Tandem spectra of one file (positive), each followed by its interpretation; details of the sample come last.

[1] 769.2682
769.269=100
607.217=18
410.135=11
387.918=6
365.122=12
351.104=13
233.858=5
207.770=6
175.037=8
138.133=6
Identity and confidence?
C37H46NaO16+; most likely C37H46O16 as [M+Na]+. No structure assigned. tR 300 s.
Structure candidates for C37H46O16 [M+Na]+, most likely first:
  0.14 COc1cc(C2OCC3C(c4cc(OC)c(OC(CO)C(O)c5ccc(OC6OC(CO)C(O)C(O)C6O)c(OC)c5)c(OC)c4)OCC23)ccc1O (in silico)
  0.04 COc1cc(C2OC(c3cc(OC)c(OC(CO)C(O)c4ccc(OC5OC(CO)C(O)C(O)C5O)c(OC)c4)c(OC)c3)C3COCC23)ccc1O
  0.82 none of these

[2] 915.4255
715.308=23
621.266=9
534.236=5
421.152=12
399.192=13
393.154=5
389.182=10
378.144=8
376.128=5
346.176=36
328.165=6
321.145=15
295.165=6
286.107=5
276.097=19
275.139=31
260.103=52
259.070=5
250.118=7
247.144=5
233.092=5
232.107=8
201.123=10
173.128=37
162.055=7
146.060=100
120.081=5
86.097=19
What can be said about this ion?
Unassigned. tR 325 s.

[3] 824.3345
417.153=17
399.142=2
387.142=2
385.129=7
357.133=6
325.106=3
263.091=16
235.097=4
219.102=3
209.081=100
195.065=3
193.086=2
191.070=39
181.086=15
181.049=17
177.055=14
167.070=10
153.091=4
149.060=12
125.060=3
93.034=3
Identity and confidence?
C39H54NO18+; most likely C39H50O18 as [M+NH4]+. No structure assigned. Likely class: Lignan glycosides. tR 300 s.
Structure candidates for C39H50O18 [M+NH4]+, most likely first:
  0.09 COc1cc(C2OCC3C(c4cc(OC)c(OC(CO)C(O)c5cc(OC)c(OC6OC(CO)C(O)C(O)C6O)c(OC)c5)c(OC)c4)OCC23)cc(OC)c1O
  0.07 COc1cc(C(O)C(CO)Oc2c(OC)cc(C3OCC4C(c5cc(OC)c(OC6OC(CO)C(O)C(O)C6O)c(OC)c5)OCC34)cc2OC)cc(OC)c1O
  0.84 none of these

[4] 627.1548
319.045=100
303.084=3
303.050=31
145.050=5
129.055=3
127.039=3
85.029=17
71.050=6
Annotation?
The ion is C27H31O17+. Likely class: Flavonoids. tR 249 s.

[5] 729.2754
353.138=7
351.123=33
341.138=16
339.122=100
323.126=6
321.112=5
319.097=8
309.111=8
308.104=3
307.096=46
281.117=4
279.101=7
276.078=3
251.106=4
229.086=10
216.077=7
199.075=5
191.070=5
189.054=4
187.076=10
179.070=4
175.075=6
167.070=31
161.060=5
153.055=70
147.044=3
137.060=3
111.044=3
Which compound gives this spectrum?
The ion is C37H45O15+. tR 290 s.

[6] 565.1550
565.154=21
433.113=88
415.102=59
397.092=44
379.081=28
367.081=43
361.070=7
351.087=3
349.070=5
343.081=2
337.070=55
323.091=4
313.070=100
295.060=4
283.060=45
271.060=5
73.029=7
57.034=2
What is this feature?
C26H29O14+; most likely C26H28O14 as [M+H]+. No structure assigned. tR 257 s.
Structure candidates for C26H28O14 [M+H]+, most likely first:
  0.34 O=c1cc(-c2ccc(O)cc2)oc2c(C3OC(CO)C(O)C(O)C3OC3OCC(O)C(O)C3O)c(O)cc(O)c12
  0.13 Isovitexin 2''-O-arabinoside, O=c1cc(-c2ccc(O)cc2)oc2cc(O)c(C3OC(CO)C(O)C(O)C3OC3OCC(O)C(O)C3O)c(O)c12
  0.53 none of these

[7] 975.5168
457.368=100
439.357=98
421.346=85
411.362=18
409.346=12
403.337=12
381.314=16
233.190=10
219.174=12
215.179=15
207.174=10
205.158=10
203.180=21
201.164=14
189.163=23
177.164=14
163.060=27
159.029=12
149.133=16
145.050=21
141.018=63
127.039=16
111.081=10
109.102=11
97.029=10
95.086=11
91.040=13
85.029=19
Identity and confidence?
C48H79O20+; most likely C48H78O20 as [M+H]+. No structure assigned. tR 300 s.

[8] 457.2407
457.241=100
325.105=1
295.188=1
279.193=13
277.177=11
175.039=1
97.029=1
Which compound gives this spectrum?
C21H38NaO9+; most likely C21H38O9 as [M+Na]+. No structure assigned. tR 272 s.

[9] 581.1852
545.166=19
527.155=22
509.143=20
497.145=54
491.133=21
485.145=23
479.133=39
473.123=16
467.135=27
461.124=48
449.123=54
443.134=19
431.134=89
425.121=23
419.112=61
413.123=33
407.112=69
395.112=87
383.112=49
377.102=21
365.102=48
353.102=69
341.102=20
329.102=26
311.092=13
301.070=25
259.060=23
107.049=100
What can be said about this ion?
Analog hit: 1-[2,4,6-Trihydroxy-3,5-bis(beta-D-glucopyranosyl)phenyl]-3-phenyl-1-propanone | O=C(CCc1ccccc1)c1c(O)c(C2OC(CO)C(O)C(O)C2O)c(O)c(C2OC(CO)C(O)C(O)C2O)c1O | [M+H-H2O]+ | delta +15.9949 | +O. Ion formula C27H33O14+. Likely change: an extra oxygen (hydroxylated or oxidized form). The formula is firmer than the structure. tR 264 s.

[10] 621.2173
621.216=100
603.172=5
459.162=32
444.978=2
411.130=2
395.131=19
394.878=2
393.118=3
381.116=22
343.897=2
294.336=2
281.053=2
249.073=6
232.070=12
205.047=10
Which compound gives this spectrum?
C28H38NaO14+; most likely C28H38O14 as [M+Na]+. No structure assigned. Likely class: Lignan glycosides. tR 251 s.
Structure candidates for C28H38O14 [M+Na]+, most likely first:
  0.44 COc1cc(C=CCO)cc(OC)c1OC(CO)C(O)c1cc(OC)c(OC2OC(CO)C(O)C(O)C2O)c(OC)c1
  0.04 COc1cc(C(O)C(COC2OC(CO)C(O)C(O)C2O)Oc2c(OC)cc(CC=CO)cc2OC)cc(OC)c1O
  0.04 COc1cc(OC(CO)C(O)c2cc(OC)c(OC3OC(CO)C(O)C(O)C3O)c(OC)c2)c(OC)cc1C=CCO
  0.48 none of these

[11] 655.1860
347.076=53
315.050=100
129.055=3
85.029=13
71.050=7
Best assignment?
The ion is C29H35O17+. tR 266 s.

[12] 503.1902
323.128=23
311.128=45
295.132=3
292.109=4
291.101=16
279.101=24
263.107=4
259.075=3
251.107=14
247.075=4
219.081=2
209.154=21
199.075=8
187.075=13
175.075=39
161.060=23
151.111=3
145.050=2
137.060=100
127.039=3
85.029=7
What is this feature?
The ion is C26H31O10+. tR 264 s.

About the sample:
Organism or sample type: Parryella filifolia
Acquired on: Orbitrap Fusion
Run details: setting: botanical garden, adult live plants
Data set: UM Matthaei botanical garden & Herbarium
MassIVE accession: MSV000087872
